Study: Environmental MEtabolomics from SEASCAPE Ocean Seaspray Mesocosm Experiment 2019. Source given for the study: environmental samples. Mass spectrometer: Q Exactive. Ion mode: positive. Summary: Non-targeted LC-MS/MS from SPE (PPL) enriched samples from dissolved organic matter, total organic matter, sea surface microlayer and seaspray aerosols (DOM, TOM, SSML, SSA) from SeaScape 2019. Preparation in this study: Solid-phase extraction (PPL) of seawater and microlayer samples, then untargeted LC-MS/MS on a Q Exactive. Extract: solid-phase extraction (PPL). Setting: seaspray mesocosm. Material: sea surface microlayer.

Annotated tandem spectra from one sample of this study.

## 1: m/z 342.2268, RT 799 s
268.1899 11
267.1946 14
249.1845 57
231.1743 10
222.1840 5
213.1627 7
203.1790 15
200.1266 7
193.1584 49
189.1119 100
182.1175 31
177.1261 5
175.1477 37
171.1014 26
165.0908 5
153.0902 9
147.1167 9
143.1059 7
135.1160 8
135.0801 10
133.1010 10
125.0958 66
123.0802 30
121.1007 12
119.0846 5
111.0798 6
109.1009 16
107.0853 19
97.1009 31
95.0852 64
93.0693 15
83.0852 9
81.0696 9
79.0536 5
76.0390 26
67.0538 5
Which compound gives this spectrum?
The ion is C18H32NO5+. Likely class: Carboxylic acids and derivatives. Confidence 0.99.
Peaks: 268.1899 = C15H26NO3+ (loss of C3H6O2); 267.1946 = C16H27O3+ (loss of C2H5NO2); 249.1845 = C16H25O2+ (loss of C2H7NO3); 231.1743 = C16H23O+; 222.1840 = C14H24NO+; 213.1627 = C16H21+; 203.1790 = C15H23+; 200.1266 = C10H18NO3+; 193.1584 = C13H21O+; 189.1119 = C9H17O4+; 182.1175 = C10H16NO2+; 177.1261 = C12H17O+; 175.1477 = C13H19+; 171.1014 = C9H15O3+; 165.0908 = C10H13O2+; 153.0902 = C9H13O2+; 147.1167 = C11H15+; 143.1059 = C8H15O2+; 135.1160 = C10H15+; 135.0801 = C9H11O+; 133.1010 = C10H13+; 125.0958 = C8H13O+; 123.0802 = C8H11O+; 121.1007 = C9H13+; 119.0846 = C9H11+; 111.0798 = C7H11O+; 109.1009 = C8H13+; 107.0853 = C8H11+; 97.1009 = C7H13+; 95.0852 = C7H11+; 93.0693 = C7H9+; 83.0852 = C6H11+; 81.0696 = C6H9+; 79.0536 = C6H7+; 76.0390 = C2H6NO2+; 67.0538 = C5H7+

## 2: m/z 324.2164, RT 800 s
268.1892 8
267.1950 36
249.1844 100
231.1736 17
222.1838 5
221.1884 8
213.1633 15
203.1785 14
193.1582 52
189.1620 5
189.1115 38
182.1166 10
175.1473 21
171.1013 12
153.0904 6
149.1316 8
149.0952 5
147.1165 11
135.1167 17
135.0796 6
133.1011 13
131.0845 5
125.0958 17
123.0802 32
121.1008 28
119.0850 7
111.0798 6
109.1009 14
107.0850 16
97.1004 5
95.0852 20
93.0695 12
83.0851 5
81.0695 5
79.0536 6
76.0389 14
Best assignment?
The ion is C18H30NO4+. Likely class: Carboxylic acids and derivatives. Confidence 0.98.
Peaks: 268.1892 = C15H26NO3+ (loss of C3H4O); 267.1950 = C16H27O3+ (loss of C2H3NO); 249.1844 = C16H25O2+ (loss of C2H5NO2); 231.1736 = C16H23O+ (loss of C2H7NO3); 222.1838 = C14H24NO+; 221.1884 = C15H25O+; 213.1633 = C16H21+; 203.1785 = C15H23+; 193.1582 = C13H21O+; 189.1115 = C9H17O4+; 182.1166 = C10H16NO2+; 175.1473 = C13H19+; 171.1013 = C9H15O3+; 153.0904 = C9H13O2+; 149.1316 = C11H17+; 149.0952 = C10H13O+; 147.1165 = C11H15+; 135.1167 = C10H15+; 135.0796 = C9H11O+; 133.1011 = C10H13+; 131.0845 = C10H11+; 125.0958 = C8H13O+; 123.0802 = C8H11O+; 121.1008 = C9H13+; 119.0850 = C9H11+; 111.0798 = C7H11O+; 109.1009 = C8H13+; 107.0850 = C8H11+; 97.1004 = C7H13+; 95.0852 = C7H11+; 93.0695 = C7H9+; 83.0851 = C6H11+; 81.0695 = C6H9+; 79.0536 = C6H7+; 76.0389 = C2H6NO2+

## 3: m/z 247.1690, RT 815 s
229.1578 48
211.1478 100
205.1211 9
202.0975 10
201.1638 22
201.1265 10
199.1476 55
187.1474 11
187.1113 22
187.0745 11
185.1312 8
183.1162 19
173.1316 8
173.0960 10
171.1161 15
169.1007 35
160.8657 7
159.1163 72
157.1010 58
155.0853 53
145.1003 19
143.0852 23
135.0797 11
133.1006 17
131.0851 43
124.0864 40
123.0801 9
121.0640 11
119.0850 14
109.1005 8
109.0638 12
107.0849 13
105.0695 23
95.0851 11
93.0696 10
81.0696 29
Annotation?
The ion is C16H23O2+. Confidence 0.99.
Peaks: 229.1578 = C16H21O+ (loss of H2O); 211.1478 = C16H19+ (loss of 2 H2O); 205.1211 = C13H17O2+ (loss of C3H6); 201.1638 = C15H21+ (loss of CH2O2); 201.1265 = C14H17O+ (loss of C2H6O); 199.1476 = C15H19+ (loss of CH4O2); 187.1474 = C14H19+ (loss of C2H4O2); 187.1113 = C13H15O+ (loss of C3H8O); 185.1312 = C14H17+ (loss of C2H6O2); 183.1162 = C14H15+ (loss of C2H8O2); 173.1316 = C13H17+ (loss of C3H6O2); 173.0960 = C12H13O+ (loss of C4H10O); 171.1161 = C13H15+ (loss of C3H8O2); 169.1007 = C13H13+ (loss of C3H10O2); 159.1163 = C12H15+ (loss of C4H8O2); 157.1010 = C12H13+ (loss of C4H10O2); 145.1003 = C11H13+; 143.0852 = C11H11+; 135.0797 = C9H11O+; 133.1006 = C10H13+; 131.0851 = C10H11+; 123.0801 = C8H11O+; 121.0640 = C8H9O+; 119.0850 = C9H11+; 109.1005 = C8H13+; 109.0638 = C7H9O+; 107.0849 = C8H11+; 105.0695 = C8H9+; 95.0851 = C7H11+; 93.0696 = C7H9+; 81.0696 = C6H9+

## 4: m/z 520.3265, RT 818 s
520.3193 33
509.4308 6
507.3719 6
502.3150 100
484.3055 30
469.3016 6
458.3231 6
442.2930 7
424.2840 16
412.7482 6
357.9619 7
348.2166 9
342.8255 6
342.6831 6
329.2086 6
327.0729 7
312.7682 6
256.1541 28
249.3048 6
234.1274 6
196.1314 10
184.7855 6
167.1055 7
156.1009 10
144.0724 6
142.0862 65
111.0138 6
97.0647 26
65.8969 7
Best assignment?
The ion is C29H46NO7+. Confidence 0.93.
Peaks: 520.3193 = precursor; 502.3150 = C29H44NO6+ (loss of H2O); 484.3055 = C29H42NO5+ (loss of 2 H2O); 442.2930 = C27H40NO4+ (loss of C2H6O3); 424.2840 = C27H38NO3+ (loss of C2H8O4); 348.2166 = C20H30NO4+; 256.1541 = C13H22NO4+; 234.1274 = C17H16N+; 167.1055 = C10H15O2+; 156.1009 = C8H14NO2+; 142.0862 = C7H12NO2+; 97.0647 = C6H9O+

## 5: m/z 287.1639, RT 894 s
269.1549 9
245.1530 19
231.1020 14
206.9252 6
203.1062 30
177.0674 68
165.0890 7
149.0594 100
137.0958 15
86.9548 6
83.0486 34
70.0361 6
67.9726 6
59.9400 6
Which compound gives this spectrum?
The ion is C18H23O3+. Confidence 0.95.
Peaks: 245.1530 = C16H21O2+ (loss of C2H2O); 203.1062 = C13H15O2+ (loss of C5H8O); 149.0594 = C9H9O2+; 137.0958 = C9H13O+; 83.0486 = C5H7O+

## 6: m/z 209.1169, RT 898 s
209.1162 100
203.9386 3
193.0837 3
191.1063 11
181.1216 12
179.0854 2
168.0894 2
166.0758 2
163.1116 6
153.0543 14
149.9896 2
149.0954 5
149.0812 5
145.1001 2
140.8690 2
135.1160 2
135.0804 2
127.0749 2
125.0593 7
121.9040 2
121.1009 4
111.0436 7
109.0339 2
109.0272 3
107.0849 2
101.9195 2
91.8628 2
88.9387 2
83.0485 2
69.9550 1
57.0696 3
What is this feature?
The ion is C12H17O3+. Confidence 1.00.
Peaks: 209.1162 = precursor; 191.1063 = C12H15O2+ (loss of H2O); 181.1216 = C11H17O2+ (loss of CO); 163.1116 = C11H15O+ (loss of CH2O2); 153.0543 = C8H9O3+ (loss of C4H8); 149.0954 = C10H13O+ (loss of C2H4O2); 145.1001 = C11H13+ (loss of CH2O2 + H2O); 135.1160 = C10H15+ (loss of C2H2O3); 135.0804 = C9H11O+ (loss of C3H6O2); 127.0749 = C7H11O2+ (loss of C5H6O); 125.0593 = C7H9O2+ (loss of C5H8O); 121.1009 = C9H13+ (loss of C3H4O3); 111.0436 = C6H7O2+ (loss of C6H10O); 109.0272 = C6H5O2+; 107.0849 = C8H11+; 83.0485 = C5H7O+; 57.0696 = C4H9+

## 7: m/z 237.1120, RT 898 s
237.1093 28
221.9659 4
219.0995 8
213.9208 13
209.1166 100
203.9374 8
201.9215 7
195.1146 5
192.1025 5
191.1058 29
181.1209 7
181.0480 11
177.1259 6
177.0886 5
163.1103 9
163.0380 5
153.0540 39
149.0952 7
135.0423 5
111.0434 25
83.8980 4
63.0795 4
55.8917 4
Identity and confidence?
The ion is C13H17O4+. Confidence 1.00.
Peaks: 237.1093 = precursor; 209.1166 = C12H17O3+ (loss of CO); 191.1058 = C12H15O2+ (loss of CH2O2); 181.1209 = C11H17O2+ (loss of C2O2); 181.0480 = C9H9O4+ (loss of C4H8); 163.1103 = C11H15O+ (loss of C2H2O3); 163.0380 = C9H7O3+ (loss of C4H10O); 153.0540 = C8H9O3+ (loss of C5H8O); 149.0952 = C10H13O+ (loss of C3H4O3); 111.0434 = C6H7O2+

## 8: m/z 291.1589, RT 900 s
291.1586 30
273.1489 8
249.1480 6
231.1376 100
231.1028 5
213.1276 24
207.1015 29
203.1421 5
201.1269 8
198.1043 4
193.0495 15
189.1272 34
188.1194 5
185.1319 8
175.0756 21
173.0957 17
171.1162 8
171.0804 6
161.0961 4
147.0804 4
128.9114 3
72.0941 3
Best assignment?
The ion is C17H23O4+. Confidence 0.99.
Peaks: 291.1586 = precursor; 249.1480 = C15H21O3+ (loss of C2H2O); 231.1376 = C15H19O2+ (loss of C2H4O2); 213.1276 = C15H17O+ (loss of C2H6O3); 207.1015 = C12H15O3+ (loss of C5H8O); 203.1421 = C14H19O+ (loss of C3H4O3); 201.1269 = C14H17O+ (loss of C3H6O3); 193.0495 = C10H9O4+ (loss of C7H14); 189.1272 = C13H17O+; 185.1319 = C14H17+; 175.0756 = C11H11O2+; 173.0957 = C12H13O+; 171.1162 = C13H15+; 171.0804 = C12H11O+; 147.0804 = C10H11O+

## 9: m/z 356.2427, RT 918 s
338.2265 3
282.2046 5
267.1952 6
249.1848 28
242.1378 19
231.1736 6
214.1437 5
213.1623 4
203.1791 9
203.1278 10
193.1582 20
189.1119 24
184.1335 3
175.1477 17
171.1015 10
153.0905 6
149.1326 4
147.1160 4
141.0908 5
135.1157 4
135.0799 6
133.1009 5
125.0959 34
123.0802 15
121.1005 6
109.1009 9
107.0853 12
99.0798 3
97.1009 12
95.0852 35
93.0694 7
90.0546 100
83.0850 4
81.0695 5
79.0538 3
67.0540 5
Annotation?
Ion C19H34NO5+, likely [M+H]+ of C19H33NO5; structure open. Likely class: Carboxylic acids and derivatives. Confidence 0.90.
Peaks: 282.2046 = C16H28NO3+ (loss of C3H6O2); 267.1952 = C16H27O3+ (loss of C3H7NO2); 249.1848 = C16H25O2+; 242.1378 = C12H20NO4+; 231.1736 = C16H23O+; 214.1437 = C11H20NO3+; 213.1623 = C16H21+; 203.1791 = C15H23+; 203.1278 = C10H19O4+; 193.1582 = C13H21O+; 189.1119 = C9H17O4+; 175.1477 = C13H19+; 171.1015 = C9H15O3+; 153.0905 = C9H13O2+; 147.1160 = C11H15+; 141.0908 = C8H13O2+; 135.0799 = C9H11O+; 133.1009 = C10H13+; 125.0959 = C8H13O+; 123.0802 = C8H11O+; 121.1005 = C9H13+; 109.1009 = C8H13+; 107.0853 = C8H11+; 97.1009 = C7H13+; 95.0852 = C7H11+; 93.0694 = C7H9+; 90.0546 = C3H8NO2+; 81.0695 = C6H9+; 67.0540 = C5H7+

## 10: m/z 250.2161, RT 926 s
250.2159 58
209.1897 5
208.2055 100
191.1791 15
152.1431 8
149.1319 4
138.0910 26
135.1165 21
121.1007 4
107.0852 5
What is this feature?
The ion is C16H28NO+. Confidence 0.99.
Peaks: 250.2159 = precursor; 209.1897 = C14H25O+ (loss of C2H3N); 208.2055 = C14H26N+ (loss of C2H2O); 191.1791 = C14H23+ (loss of C2H5NO); 152.1431 = C10H18N+ (loss of C6H10O); 149.1319 = C11H17+; 138.0910 = C8H12NO+; 135.1165 = C10H15+; 107.0852 = C8H11+

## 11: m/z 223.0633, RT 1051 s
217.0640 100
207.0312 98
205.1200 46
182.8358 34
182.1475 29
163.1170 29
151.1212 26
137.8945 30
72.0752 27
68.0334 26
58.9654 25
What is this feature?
No confident match or formula.

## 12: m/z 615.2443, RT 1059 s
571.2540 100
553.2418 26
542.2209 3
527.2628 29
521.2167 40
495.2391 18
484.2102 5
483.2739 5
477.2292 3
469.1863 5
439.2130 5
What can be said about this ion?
Ion C33H35N4O8+, likely [M+H]+ of C33H34N4O8; structure open. Confidence 0.95.
Peaks: 571.2540 = C32H35N4O6+ (loss of CO2); 553.2418 = C32H33N4O5+ (loss of CH2O3); 527.2628 = C31H35N4O4+ (loss of C2O4); 495.2391 = C32H33NO4+•; 484.2102 = C30H30NO5+; 483.2739 = C30H35N4O2+; 469.1863 = C27H25N4O4+

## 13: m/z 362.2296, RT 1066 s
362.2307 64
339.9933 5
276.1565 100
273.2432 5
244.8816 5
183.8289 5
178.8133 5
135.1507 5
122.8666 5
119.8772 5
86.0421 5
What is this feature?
Unknown.

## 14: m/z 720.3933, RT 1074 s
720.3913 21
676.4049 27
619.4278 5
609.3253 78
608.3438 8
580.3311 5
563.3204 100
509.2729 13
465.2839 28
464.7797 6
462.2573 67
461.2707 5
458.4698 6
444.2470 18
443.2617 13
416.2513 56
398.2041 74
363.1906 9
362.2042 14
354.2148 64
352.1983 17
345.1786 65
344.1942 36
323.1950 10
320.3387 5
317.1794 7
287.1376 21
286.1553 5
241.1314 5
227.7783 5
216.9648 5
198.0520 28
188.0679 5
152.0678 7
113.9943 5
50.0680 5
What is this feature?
Ion C37H55N5NaO8+, likely [M+Na]+ of C37H55N5O8; structure open. Confidence 0.92.
Peaks: 720.3913 = precursor; 563.3204 = C32H43N4O5+; 461.2707 = C22H38N4NaO5+; 444.2470 = C24H34N3O5+; 416.2513 = C21H35N3NaO4+; 398.2041 = C20H29N3NaO4+; 363.1906 = C19H27N2O5+; 362.2042 = C17H29N3NaO4+; 354.2148 = C19H29N3NaO2+; 352.1983 = C19H27N3NaO2+; 345.1786 = C17H23N5O3+•; 344.1942 = C17H27N3NaO3+; 323.1950 = C17H27N2O4+; 317.1794 = C11H26N4NaO5+; 287.1376 = C16H19N2O3+; 286.1553 = C19H21NNa+; 198.0520 = C10H9NNaO2+; 188.0679 = C9H11NNaO2+; 152.0678 = C6H11NNaO2+

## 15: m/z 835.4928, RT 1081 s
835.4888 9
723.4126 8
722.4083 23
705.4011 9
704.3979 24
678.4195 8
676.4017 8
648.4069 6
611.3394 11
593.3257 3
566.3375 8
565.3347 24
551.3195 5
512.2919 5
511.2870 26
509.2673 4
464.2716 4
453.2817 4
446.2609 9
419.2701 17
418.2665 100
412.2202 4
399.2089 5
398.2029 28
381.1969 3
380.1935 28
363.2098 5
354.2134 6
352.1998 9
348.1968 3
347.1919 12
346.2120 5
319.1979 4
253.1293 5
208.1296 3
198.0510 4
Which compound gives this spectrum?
Ion C43H68N6NaO9+, likely [M+Na]+ of C43H68N6O9; structure open. Likely class: Peptidomimetics. Confidence 0.93.
Peaks: 835.4888 = precursor; 704.3979 = C37H55N5NaO7+; 676.4017 = C36H55N5NaO6+; 418.2665 = C21H37N3NaO4+; 380.1935 = C20H27N3NaO3+

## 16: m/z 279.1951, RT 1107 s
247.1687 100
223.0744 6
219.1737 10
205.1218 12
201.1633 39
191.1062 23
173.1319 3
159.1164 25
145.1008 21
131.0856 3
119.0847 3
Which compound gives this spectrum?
The ion is C17H27O3+. Confidence 1.00.
Peaks: 247.1687 = C16H23O2+ (loss of CH4O); 219.1737 = C15H23O+ (loss of C2H4O2); 205.1218 = C13H17O2+ (loss of C4H10O); 201.1633 = C15H21+ (loss of C2H6O3); 191.1062 = C12H15O2+ (loss of C5H12O); 159.1164 = C12H15+; 145.1008 = C11H13+

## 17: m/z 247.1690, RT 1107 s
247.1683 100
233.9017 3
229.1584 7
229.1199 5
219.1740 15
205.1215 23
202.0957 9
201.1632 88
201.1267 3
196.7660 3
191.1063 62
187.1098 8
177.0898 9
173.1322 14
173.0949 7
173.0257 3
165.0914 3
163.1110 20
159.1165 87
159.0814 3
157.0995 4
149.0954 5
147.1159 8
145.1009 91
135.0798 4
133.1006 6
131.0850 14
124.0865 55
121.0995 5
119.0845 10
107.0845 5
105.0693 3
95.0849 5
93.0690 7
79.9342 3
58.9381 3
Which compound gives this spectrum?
The ion is C16H23O2+. Confidence 1.00.
Peaks: 247.1683 = precursor; 229.1584 = C16H21O+ (loss of H2O); 219.1740 = C15H23O+ (loss of CO); 205.1215 = C13H17O2+ (loss of C3H6); 201.1632 = C15H21+ (loss of CH2O2); 191.1063 = C12H15O2+ (loss of C4H8); 177.0898 = C11H13O2+ (loss of C5H10); 173.1322 = C13H17+ (loss of C3H6O2); 173.0949 = C12H13O+ (loss of C4H10O); 163.1110 = C11H15O+ (loss of C5H8O); 159.1165 = C12H15+ (loss of C4H8O2); 149.0954 = C10H13O+ (loss of C6H10O); 147.1159 = C11H15+; 145.1009 = C11H13+; 133.1006 = C10H13+; 131.0850 = C10H11+; 119.0845 = C9H11+; 107.0845 = C8H11+; 95.0849 = C7H11+; 93.0690 = C7H9+

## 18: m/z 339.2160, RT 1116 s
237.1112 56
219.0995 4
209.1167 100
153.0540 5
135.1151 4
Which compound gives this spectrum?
Ion C19H31O5+, likely [M+H]+ of C19H30O5; structure open. Confidence 0.93.
Peaks: 237.1112 = C13H17O4+; 209.1167 = C12H17O3+; 153.0540 = C8H9O3+
